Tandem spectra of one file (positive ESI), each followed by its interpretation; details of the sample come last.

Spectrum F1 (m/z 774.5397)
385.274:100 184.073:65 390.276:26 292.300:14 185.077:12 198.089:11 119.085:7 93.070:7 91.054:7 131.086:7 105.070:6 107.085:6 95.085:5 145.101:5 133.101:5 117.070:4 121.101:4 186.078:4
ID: Ion formula C45H77NO7P+; adduct and structure open. Class: Glycerophospholipids. Confidence 1.00. Eluted at 3330 s.
Peaks: 91.054: C7H7+; 93.070: C7H9+; 95.085: C7H11+; 105.070: C8H9+; 107.085: C8H11+; 117.070: C9H9+; 119.085: C9H11+; 131.086: C10H11+; 133.101: C10H13+; 145.101: C11H13+; 184.073: C5H15NO4P+; 198.089: C6H17NO4P+; 292.300: C20H38N+; 385.274: C25H37O3+

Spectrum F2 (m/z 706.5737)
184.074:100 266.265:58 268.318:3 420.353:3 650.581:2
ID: Level 3: PC O-31:0 | C39H80NO7P | [M+H]+. Eluted at 3365 s.
Peaks: 184.074: C5H15NO4P+

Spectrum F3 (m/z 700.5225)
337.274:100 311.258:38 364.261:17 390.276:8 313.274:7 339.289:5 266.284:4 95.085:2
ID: [M+H]+ of PE O-34:3, C39H74NO7P; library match, given at the level the spectrum supports. (ether phosphatidylethanolamine). Eluted at 3385 s.
Peaks: 95.085: C7H11+; 266.284: C18H36N+; 311.258: C19H35O3+; 313.274: C19H37O3+; 337.274: C21H37O3+; 339.289: C21H39O3+

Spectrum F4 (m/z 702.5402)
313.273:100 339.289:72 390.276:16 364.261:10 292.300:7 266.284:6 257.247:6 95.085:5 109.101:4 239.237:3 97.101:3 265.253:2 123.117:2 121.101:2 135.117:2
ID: Ion formula C39H77NO7P+; adduct and structure open. Class: Glycerophospholipids. Confidence 0.99. Eluted at 3471 s.
Peaks: 95.085: C7H11+; 109.101: C8H13+; 257.247: C16H33O2+; 266.284: C18H36N+; 292.300: C20H38N+; 313.273: C19H37O3+; 339.289: C21H39O3+; 390.276: C20H41NO4P+

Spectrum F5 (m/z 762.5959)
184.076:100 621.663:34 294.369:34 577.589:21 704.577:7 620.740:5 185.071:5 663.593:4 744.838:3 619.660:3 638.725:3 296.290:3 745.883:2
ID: C42H85NO8P+; most likely C42H84NO8P as [M+H]+. No structure assigned. Class: Glycerophospholipids. Confidence 0.94. Eluted at 3659 s.
Peaks: 184.076: C12H10NO+; 577.589: C39H77O2+ (C3H8NO6P lost)

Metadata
Species: Homo sapiens
Instrument: LTQ Orbitrap Velos
Treatment: mock infection
Material: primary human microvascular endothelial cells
Time: 0 h
Method: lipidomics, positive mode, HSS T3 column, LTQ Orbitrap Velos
Extract: MPLEx chloroform phase (lipids)
Data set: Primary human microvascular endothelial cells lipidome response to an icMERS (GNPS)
Tags: omics, lipidomics, MERS-CoV
MassIVE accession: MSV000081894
